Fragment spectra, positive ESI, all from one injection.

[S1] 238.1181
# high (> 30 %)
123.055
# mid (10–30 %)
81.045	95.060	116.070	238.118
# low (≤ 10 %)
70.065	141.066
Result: Ion C11H16N3O3+, likely [M+H]+ of C11H15N3O3; structure open. Class: Carboxylic acids and derivatives. RT = 76 s.
Candidates for C11H15N3O3 [M+H]+, with the chance of each: O=C(O)C1CCCN1C(=O)CCc1c[nH]cn1 (in silico) 21%; none of these 79%
Peak formulas, by exact mass: 70.065 = C4H8N+; 81.045 = C4H5N2+; 95.060 = C5H7N2+; 116.070 = C5H10NO2+; 123.055 = C6H7N2O+; 141.066 = C6H9N2O2+ (loss of C5H7NO); 238.118 = precursor

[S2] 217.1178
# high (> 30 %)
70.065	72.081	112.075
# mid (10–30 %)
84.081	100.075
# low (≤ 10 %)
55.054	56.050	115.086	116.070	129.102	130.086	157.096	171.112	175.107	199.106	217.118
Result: [M+H]+ of C9H16N2O4. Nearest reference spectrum 2,5-Bis(acetylamino)pentanoic acid, CC(=O)NCCCC(NC(C)=O)C(=O)O; the fit is partial, so an isomer is as likely. Class: Organic acids and derivatives > Carboxylic acids and derivatives. RT = 77 s.
Peak formulas, by exact mass: 70.065 = C4H8N+; 72.081 = C4H10N+; 84.081 = C5H10N+; 112.075 = C6H10NO+; 115.086 = C5H11N2O+; 116.070 = C5H10NO2+; 129.102 = C6H13N2O+ (loss of C3H4O3); 130.086 = C6H12NO2+ (loss of C3H5NO2); 157.096 = C7H13N2O2+ (loss of C2H4O2); 171.112 = C8H15N2O2+ (loss of CH2O2); 175.107 = C7H15N2O3+ (loss of C2H2O); 217.118 = precursor

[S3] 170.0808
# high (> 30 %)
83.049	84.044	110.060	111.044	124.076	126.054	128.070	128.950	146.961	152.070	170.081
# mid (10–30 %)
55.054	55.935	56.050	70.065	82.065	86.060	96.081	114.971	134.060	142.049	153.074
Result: Ion formula C8H12NO3+; adduct and structure open. RT = 78 s.
Peak formulas, by exact mass: 55.054 = C4H7+; 56.050 = C3H6N+; 70.065 = C4H8N+; 82.065 = C5H8N+ (loss of C3H4O3); 83.049 = C5H7O+ (loss of C3H5NO2); 84.044 = C4H6NO+ (loss of C4H6O2); 86.060 = C4H8NO+ (loss of C4H4O2); 96.081 = C6H10N+ (loss of C2H2O3); 110.060 = C6H8NO+ (loss of C2H4O2); 111.044 = C6H7O2+ (loss of C2H5NO); 124.076 = C7H10NO+ (loss of CH2O2); 126.054 = C6H8NO2+ (loss of C2H4O); 128.070 = C6H10NO2+ (loss of C2H2O); 134.060 = C8H8NO+ (loss of 2 H2O); 142.049 = C6H8NO3+ (loss of C2H4); 152.070 = C8H10NO2+ (loss of H2O); 170.081 = precursor

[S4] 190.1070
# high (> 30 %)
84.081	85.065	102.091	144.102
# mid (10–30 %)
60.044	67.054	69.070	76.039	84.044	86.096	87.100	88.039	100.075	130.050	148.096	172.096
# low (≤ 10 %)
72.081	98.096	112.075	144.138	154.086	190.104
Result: Ion formula C8H16NO4+; adduct and structure open. Class: Carboxylic acids and derivatives. RT = 78 s.
Peak formulas, by exact mass: 60.044 = C2H6NO+; 67.054 = C5H7+; 69.070 = C5H9+; 72.081 = C4H10N+; 76.039 = C2H6NO2+; 84.044 = C4H6NO+; 84.081 = C5H10N+; 85.065 = C5H9O+; 86.096 = C5H12N+; 88.039 = C3H6NO2+; 98.096 = C6H12N+ (loss of C2H4O4); 100.075 = C5H10NO+ (loss of C3H6O3); 102.091 = C5H12NO+ (loss of C3H4O3); 112.075 = C6H10NO+ (loss of C2H6O3); 130.050 = C5H8NO3+ (loss of C3H8O); 144.102 = C7H14NO2+ (loss of CH2O2); 148.096 = C6H14NO3+ (loss of C2H2O); 154.086 = C8H12NO2+ (loss of 2 H2O); 172.096 = C8H14NO3+ (loss of H2O)

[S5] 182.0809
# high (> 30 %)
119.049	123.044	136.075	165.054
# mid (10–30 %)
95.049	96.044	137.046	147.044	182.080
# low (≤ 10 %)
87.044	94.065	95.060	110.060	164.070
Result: C9H11NO3, seen as [M+H]+. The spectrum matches Tyrosine, NC(Cc1ccc(O)cc1)C(=O)O (MSI level 2). Belongs to Organic acids and derivatives > Carboxylic acids and derivatives. RT = 79 s.
Peak formulas, by exact mass: 95.049 = C6H7O+ (loss of C3H5NO2); 119.049 = C8H7O+ (loss of CH5NO2); 123.044 = C7H7O2+ (loss of C2H5NO); 136.075 = C8H10NO+ (loss of CH2O2); 147.044 = C9H7O2+ (loss of H2O + NH3); 165.054 = C9H9O3+ (loss of NH3); 182.080 = precursor

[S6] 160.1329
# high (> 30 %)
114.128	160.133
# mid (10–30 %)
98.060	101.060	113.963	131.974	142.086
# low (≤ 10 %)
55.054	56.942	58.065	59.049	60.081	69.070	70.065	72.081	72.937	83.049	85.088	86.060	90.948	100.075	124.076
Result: Ion formula C8H18NO2+; adduct and structure open. Class: Carboxylic acids and derivatives. RT = 79 s.
Peak formulas, by exact mass: 55.054 = C4H7+; 60.081 = C3H10N+; 69.070 = C5H9+ (loss of C3H9NO2); 83.049 = C5H7O+ (loss of C3H11NO); 98.060 = C5H8NO+ (loss of C3H10O); 100.075 = C5H10NO+ (loss of C3H8O); 101.060 = C5H9O2+ (loss of C3H9N); 114.128 = C7H16N+ (loss of CH2O2); 160.133 = precursor

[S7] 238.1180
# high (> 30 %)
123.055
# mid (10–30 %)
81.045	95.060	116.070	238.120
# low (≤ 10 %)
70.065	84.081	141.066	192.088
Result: Ion C11H16N3O3+, likely [M+H]+ of C11H15N3O3; structure open. Class: Carboxylic acids and derivatives. RT = 80 s.
Candidates for C11H15N3O3 [M+H]+, with the chance of each: O=C(O)C1CCCN1C(=O)CCc1c[nH]cn1 (in silico) 21%; none of these 79%
Peak formulas, by exact mass: 70.065 = C4H8N+; 81.045 = C4H5N2+; 95.060 = C5H7N2+; 116.070 = C5H10NO2+; 123.055 = C6H7N2O+; 141.066 = C6H9N2O2+ (loss of C5H7NO); 238.120 = precursor

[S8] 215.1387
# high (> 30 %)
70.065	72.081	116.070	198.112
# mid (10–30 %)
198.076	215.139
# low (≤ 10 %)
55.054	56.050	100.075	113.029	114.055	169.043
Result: Ion C10H19N2O3+, likely [M+H]+ of C10H18N2O3; structure open. Class: Carboxylic acids and derivatives. RT = 81 s.
Candidates for C10H18N2O3 [M+H]+, with the chance of each: 1-(5-aminopentanoyl)pyrrolidine-2-carboxylic acid, NCCCCC(=O)N1CCCC1C(=O)O (in silico) 19%; none of these 81%
Peak formulas, by exact mass: 55.054 = C4H7+; 70.065 = C4H8N+; 72.081 = C4H10N+; 100.075 = C5H10NO+; 116.070 = C5H10NO2+ (loss of C5H9NO); 198.112 = C10H16NO3+ (loss of NH3); 215.139 = precursor

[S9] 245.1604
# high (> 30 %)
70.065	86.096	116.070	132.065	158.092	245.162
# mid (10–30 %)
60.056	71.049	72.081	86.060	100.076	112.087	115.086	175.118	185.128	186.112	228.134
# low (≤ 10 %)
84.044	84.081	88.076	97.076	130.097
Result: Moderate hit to C4:0 N-Acyl Arginine, CCCC(=O)NC(CCCN=C(N)N)C(=O)O; C10H20N4O3 as [M+H]+. The formula is firmer than the structure. RT = 81 s.
Peak formulas, by exact mass: 70.065 = C4H8N+; 71.049 = C4H7O+; 72.081 = C4H10N+; 88.076 = C4H10NO+; 97.076 = C5H9N2+; 100.076 = C5H10NO+; 112.087 = C5H10N3+; 115.086 = C5H11N2O+; 116.070 = C5H10NO2+; 130.097 = C5H12N3O+; 158.092 = C6H12N3O2+ (loss of C4H9NO); 175.118 = C6H15N4O2+ (loss of C4H6O); 185.128 = C9H17N2O2+ (loss of CH4N2O); 186.112 = C9H16NO3+ (loss of CH5N3); 228.134 = C10H18N3O3+ (loss of NH3); 245.162 = precursor

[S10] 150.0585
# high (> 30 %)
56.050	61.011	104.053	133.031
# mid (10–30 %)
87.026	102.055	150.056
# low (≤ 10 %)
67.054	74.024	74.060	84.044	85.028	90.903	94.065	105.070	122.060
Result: C5H11NO2S, seen as [M+H]+. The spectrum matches Methionine, NC(CCSC)C(=O)O (MSI level 2). (Organic acids and derivatives / Carboxylic acids and derivatives). RT = 81 s.
Peak formulas, by exact mass: 56.050 = C3H6N+ (loss of C2H6O2S); 61.011 = C2H5S+ (loss of C3H7NO2); 74.024 = C2H4NO2+ (loss of C3H8S); 74.060 = C3H8NO+ (loss of C2H4OS); 84.044 = C4H6NO+ (loss of CH6OS); 85.028 = C4H5O2+ (loss of CH7NS); 87.026 = C4H7S+ (loss of CH5NO2); 102.055 = C4H8NO2+ (loss of CH4S); 104.053 = C4H10NS+ (loss of CH2O2); 133.031 = C5H9O2S+ (loss of NH3)

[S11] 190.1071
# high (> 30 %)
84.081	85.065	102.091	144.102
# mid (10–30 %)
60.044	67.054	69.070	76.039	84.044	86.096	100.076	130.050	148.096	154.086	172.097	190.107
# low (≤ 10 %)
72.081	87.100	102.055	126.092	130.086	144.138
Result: Ion formula C8H16NO4+; adduct and structure open. Class: Carboxylic acids and derivatives. RT = 82 s.
Peak formulas, by exact mass: 60.044 = C2H6NO+; 67.054 = C5H7+; 69.070 = C5H9+; 72.081 = C4H10N+; 76.039 = C2H6NO2+; 84.044 = C4H6NO+; 84.081 = C5H10N+; 85.065 = C5H9O+; 86.096 = C5H12N+; 100.076 = C5H10NO+ (loss of C3H6O3); 102.055 = C4H8NO2+ (loss of C4H8O2); 102.091 = C5H12NO+ (loss of C3H4O3); 126.092 = C7H12NO+ (loss of CH2O2 + H2O); 130.050 = C5H8NO3+ (loss of C3H8O); 130.086 = C6H12NO2+ (loss of C2H4O2); 144.102 = C7H14NO2+ (loss of CH2O2); 148.096 = C6H14NO3+ (loss of C2H2O); 154.086 = C8H12NO2+ (loss of 2 H2O); 172.097 = C8H14NO3+ (loss of H2O); 190.107 = precursor

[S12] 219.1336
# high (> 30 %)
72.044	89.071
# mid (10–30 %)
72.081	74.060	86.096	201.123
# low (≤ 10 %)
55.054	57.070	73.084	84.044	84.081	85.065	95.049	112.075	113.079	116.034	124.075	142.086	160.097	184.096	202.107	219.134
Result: Ion formula C9H19N2O4+; adduct and structure open. Class: Carboxylic acids and derivatives. RT = 82 s.
Peak formulas, by exact mass: 72.044 = C3H6NO+; 72.081 = C4H10N+; 74.060 = C3H8NO+; 86.096 = C5H12N+; 89.071 = C3H9N2O+; 112.075 = C6H10NO+; 184.096 = C9H14NO3+ (loss of H2O + NH3); 201.123 = C9H17N2O3+ (loss of H2O); 219.134 = precursor

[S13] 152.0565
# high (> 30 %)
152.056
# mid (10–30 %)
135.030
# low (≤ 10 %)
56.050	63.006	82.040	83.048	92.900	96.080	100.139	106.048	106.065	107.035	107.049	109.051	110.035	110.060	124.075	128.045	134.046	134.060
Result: Ion formula C5H6N5O+; adduct and structure open. Class: Imidazopyrimidines. RT = 83 s.
Peak formulas, by exact mass: 56.050 = C3H6N+ (loss of C2N4O); 82.040 = C3H4N3+ (loss of C2H2N2O); 107.035 = C4H3N4+ (loss of CH3NO); 109.051 = C4H5N4+ (loss of HNCO); 110.035 = C4H4N3O+ (loss of CH2N2); 134.046 = C5H4N5+ (loss of H2O); 135.030 = C5H3N4O+ (loss of NH3); 152.056 = precursor

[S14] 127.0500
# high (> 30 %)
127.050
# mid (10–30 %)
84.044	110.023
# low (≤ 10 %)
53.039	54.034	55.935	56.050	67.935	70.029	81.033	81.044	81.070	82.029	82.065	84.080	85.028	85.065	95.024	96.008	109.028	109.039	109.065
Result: C5H6N2O2, [M+H]+: Thymine or an isomer (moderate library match). Cc1cnc(O)nc1O. Compound class: Organoheterocyclic compounds / Diazines. RT = 83 s.
Peak formulas, by exact mass: 54.034 = C3H4N+ (loss of C2H3NO2); 56.050 = C3H6N+ (loss of C2HNO2); 81.044 = C4H5N2+ (loss of CH2O2); 82.029 = C4H4NO+ (loss of CH3NO); 84.044 = C4H6NO+ (loss of HNCO); 109.039 = C5H5N2O+ (loss of H2O); 110.023 = C5H4NO2+ (loss of NH3); 127.050 = precursor

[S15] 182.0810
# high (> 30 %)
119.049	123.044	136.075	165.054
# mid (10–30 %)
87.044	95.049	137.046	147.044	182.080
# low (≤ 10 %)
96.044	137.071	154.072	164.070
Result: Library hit: Tyrosine; C9H11NO3; [M+H]+; NC(Cc1ccc(O)cc1)C(=O)O. Class: Organic acids and derivatives / Carboxylic acids and derivatives. RT = 83 s.
Peak formulas, by exact mass: 95.049 = C6H7O+ (loss of C3H5NO2); 119.049 = C8H7O+ (loss of CH5NO2); 123.044 = C7H7O2+ (loss of C2H5NO); 136.075 = C8H10NO+ (loss of CH2O2); 147.044 = C9H7O2+ (loss of H2O + NH3); 165.054 = C9H9O3+ (loss of NH3); 182.080 = precursor

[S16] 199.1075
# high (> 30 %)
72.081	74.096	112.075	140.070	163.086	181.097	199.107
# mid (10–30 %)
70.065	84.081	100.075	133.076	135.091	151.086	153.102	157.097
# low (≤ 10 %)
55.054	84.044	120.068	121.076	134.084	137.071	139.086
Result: Ion formula C9H15N2O3+; adduct and structure open. RT = 83 s.
Candidates for C9H14N2O3 [M+H]+, with the chance of each: CC(=O)NCCCN1C(=O)CCC1=O (in silico) 11%; none of these 89%
Peak formulas, by exact mass: 55.054 = C4H7+; 70.065 = C4H8N+; 72.081 = C4H10N+; 74.096 = C4H12N+; 84.044 = C4H6NO+; 84.081 = C5H10N+; 100.075 = C5H10NO+ (loss of C4H5NO2); 112.075 = C6H10NO+ (loss of C3H5NO2); 121.076 = C7H9N2+ (loss of C2H6O3); 133.076 = C8H9N2+ (loss of CH6O3); 135.091 = C8H11N2+ (loss of CH2O2 + H2O); 137.071 = C7H9N2O+ (loss of C2H6O2); 139.086 = C7H11N2O+ (loss of C2H4O2); 140.070 = C7H10NO2+ (loss of C2H5NO); 151.086 = C8H11N2O+ (loss of CH4O2); 153.102 = C8H13N2O+ (loss of CH2O2); 157.097 = C7H13N2O2+ (loss of C2H2O); 163.086 = C9H11N2O+ (loss of 2 H2O); 181.097 = C9H13N2O2+ (loss of H2O); 199.107 = precursor

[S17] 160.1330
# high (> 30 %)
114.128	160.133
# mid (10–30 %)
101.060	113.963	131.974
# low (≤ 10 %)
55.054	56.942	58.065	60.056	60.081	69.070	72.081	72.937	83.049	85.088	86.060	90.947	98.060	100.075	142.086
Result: Ion formula C8H18NO2+; adduct and structure open. Class: Carboxylic acids and derivatives. RT = 83 s.
Peak formulas, by exact mass: 55.054 = C4H7+; 69.070 = C5H9+ (loss of C3H9NO2); 98.060 = C5H8NO+ (loss of C3H10O); 100.075 = C5H10NO+ (loss of C3H8O); 101.060 = C5H9O2+ (loss of C3H9N); 114.128 = C7H16N+ (loss of CH2O2); 160.133 = precursor

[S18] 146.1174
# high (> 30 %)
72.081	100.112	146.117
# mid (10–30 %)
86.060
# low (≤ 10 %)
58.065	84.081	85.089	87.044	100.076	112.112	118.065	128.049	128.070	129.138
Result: Ion formula C7H16NO2+; adduct and structure open. Class: Carboxylic acids and derivatives. RT = 84 s.
Peak formulas, by exact mass: 72.081 = C4H10N+ (loss of C3H6O2); 86.060 = C4H8NO+ (loss of C3H8O); 100.112 = C6H14N+ (loss of CH2O2); 146.117 = precursor

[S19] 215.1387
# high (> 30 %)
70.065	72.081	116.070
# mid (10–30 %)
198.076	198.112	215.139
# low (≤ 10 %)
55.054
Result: C10H18N2O3, seen as [M+H]+. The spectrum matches Valylproline, CC(C)C(N)C(=O)N1CCCC1C(=O)O (MSI level 2). Class: Organic acids and derivatives > Carboxylic acids and derivatives. RT = 84 s.
Peak formulas, by exact mass: 55.054 = C4H7+; 70.065 = C4H8N+ pyrrolinium (proline/pyrrolidine immonium); 72.081 = C4H10N+ valine immonium; 116.070 = C5H10NO2+ (*N1CCCC1C(=O)O); 215.139 = precursor

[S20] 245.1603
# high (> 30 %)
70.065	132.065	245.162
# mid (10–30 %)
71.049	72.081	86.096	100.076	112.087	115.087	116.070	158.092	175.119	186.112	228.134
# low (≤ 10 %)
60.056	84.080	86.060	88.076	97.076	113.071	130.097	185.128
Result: Level 3: C10H20N4O3 | [M+H]+ | C4:0 N-Acyl Arginine or isomer | CCCC(=O)NC(CCCN=C(N)N)C(=O)O. RT = 84 s.
Peak formulas, by exact mass: 70.065 = C4H8N+; 71.049 = C4H7O+; 72.081 = C4H10N+; 88.076 = C4H10NO+; 97.076 = C5H9N2+; 100.076 = C5H10NO+; 112.087 = C5H10N3+; 113.071 = C5H9N2O+; 115.087 = C5H11N2O+; 116.070 = C5H10NO2+; 130.097 = C5H12N3O+; 158.092 = C6H12N3O2+ (loss of C4H9NO); 175.119 = C6H15N4O2+ (loss of C4H6O); 185.128 = C9H17N2O2+ (loss of CH4N2O); 186.112 = C9H16NO3+ (loss of CH5N3); 228.134 = C10H18N3O3+ (loss of NH3); 245.162 = precursor

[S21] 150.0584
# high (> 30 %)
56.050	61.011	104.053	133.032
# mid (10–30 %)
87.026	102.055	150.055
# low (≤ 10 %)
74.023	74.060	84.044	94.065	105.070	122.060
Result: C5H11NO2S, seen as [M+H]+. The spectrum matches Methionine, CSCCC(N)C(=O)O (MSI level 2). Compound class: Organic acids and derivatives > Carboxylic acids and derivatives. RT = 85 s.
Peak formulas, by exact mass: 56.050 = C3H6N+ (loss of C2H6O2S); 61.011 = C2H5S+ (loss of C3H7NO2); 74.023 = C2H4NO2+ (loss of C3H8S); 74.060 = C3H8NO+ (loss of C2H4OS); 84.044 = C4H6NO+ (loss of CH6OS); 87.026 = C4H7S+ (loss of CH5NO2); 102.055 = C4H8NO2+ (loss of CH4S); 104.053 = C4H10NS+ (loss of CH2O2); 133.032 = C5H9O2S+ (loss of NH3)

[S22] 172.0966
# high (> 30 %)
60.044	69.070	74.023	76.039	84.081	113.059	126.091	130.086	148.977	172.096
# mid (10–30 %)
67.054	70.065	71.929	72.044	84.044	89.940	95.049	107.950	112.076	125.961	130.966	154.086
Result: Ion formula C8H14NO3+; adduct and structure open. RT = 85 s.
Peak formulas, by exact mass: 60.044 = C2H6NO+; 67.054 = C5H7+; 69.070 = C5H9+; 70.065 = C4H8N+; 72.044 = C3H6NO+; 74.023 = C2H4NO2+ (loss of C6H10O); 76.039 = C2H6NO2+ (loss of C6H8O); 84.044 = C4H6NO+ (loss of C4H8O2); 84.081 = C5H10N+ (loss of C3H4O3); 95.049 = C6H7O+ (loss of C2H7NO2); 112.076 = C6H10NO+ (loss of C2H4O2); 113.059 = C6H9O2+ (loss of C2H5NO); 126.091 = C7H12NO+ (loss of CH2O2); 130.086 = C6H12NO2+ (loss of C2H2O); 154.086 = C8H12NO2+ (loss of H2O); 172.096 = precursor

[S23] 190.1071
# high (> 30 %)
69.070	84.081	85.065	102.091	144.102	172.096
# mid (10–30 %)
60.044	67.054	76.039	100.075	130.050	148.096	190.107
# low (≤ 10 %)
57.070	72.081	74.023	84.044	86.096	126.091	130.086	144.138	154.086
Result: Ion formula C8H16NO4+; adduct and structure open. Class: Carboxylic acids and derivatives. RT = 86 s.
Peak formulas, by exact mass: 57.070 = C4H9+; 60.044 = C2H6NO+; 67.054 = C5H7+; 69.070 = C5H9+; 72.081 = C4H10N+; 74.023 = C2H4NO2+; 76.039 = C2H6NO2+; 84.044 = C4H6NO+; 84.081 = C5H10N+; 85.065 = C5H9O+; 86.096 = C5H12N+; 100.075 = C5H10NO+ (loss of C3H6O3); 102.091 = C5H12NO+ (loss of C3H4O3); 126.091 = C7H12NO+ (loss of CH2O2 + H2O); 130.050 = C5H8NO3+ (loss of C3H8O); 130.086 = C6H12NO2+ (loss of C2H4O2); 144.102 = C7H14NO2+ (loss of CH2O2); 148.096 = C6H14NO3+ (loss of C2H2O); 154.086 = C8H12NO2+ (loss of 2 H2O); 172.096 = C8H14NO3+ (loss of H2O); 190.107 = precursor

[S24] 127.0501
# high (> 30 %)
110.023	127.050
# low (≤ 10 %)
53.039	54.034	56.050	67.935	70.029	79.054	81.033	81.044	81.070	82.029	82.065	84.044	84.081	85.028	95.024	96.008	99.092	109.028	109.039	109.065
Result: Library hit: Thymine; C5H6N2O2; [M+H]+; Cc1cnc(O)nc1O. (Organoheterocyclic compounds > Diazines). RT = 87 s.
Peak formulas, by exact mass: 54.034 = C3H4N+ (loss of C2H3NO2); 56.050 = C3H6N+ (loss of C2HNO2); 81.044 = C4H5N2+ (loss of CH2O2); 82.029 = C4H4NO+ (loss of CH3NO); 84.044 = C4H6NO+ (loss of HNCO); 109.039 = C5H5N2O+ (loss of H2O); 110.023 = C5H4NO2+ (loss of NH3); 127.050 = precursor

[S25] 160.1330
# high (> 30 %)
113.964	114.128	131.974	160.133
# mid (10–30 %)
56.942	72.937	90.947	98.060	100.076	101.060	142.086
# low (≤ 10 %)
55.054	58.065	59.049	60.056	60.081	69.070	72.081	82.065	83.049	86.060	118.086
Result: Ion formula C8H18NO2+; adduct and structure open. Class: Carboxylic acids and derivatives. RT = 87 s.
Peak formulas, by exact mass: 55.054 = C4H7+; 58.065 = C3H8N+; 72.081 = C4H10N+ (loss of C4H8O2); 83.049 = C5H7O+ (loss of C3H11NO); 98.060 = C5H8NO+ (loss of C3H10O); 100.076 = C5H10NO+ (loss of C3H8O); 101.060 = C5H9O2+ (loss of C3H9N); 114.128 = C7H16N+ (loss of CH2O2); 160.133 = precursor

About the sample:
Species: Mus musculus
Mass spectrometer: Q Exactive
Study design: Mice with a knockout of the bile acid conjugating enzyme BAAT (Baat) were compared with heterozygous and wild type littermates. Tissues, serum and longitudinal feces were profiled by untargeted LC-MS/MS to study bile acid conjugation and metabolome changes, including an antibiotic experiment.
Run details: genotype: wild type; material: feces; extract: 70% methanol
Title: BAAT knockout mouse metabolome
Keywords: Mouse, bile acid, BAAT
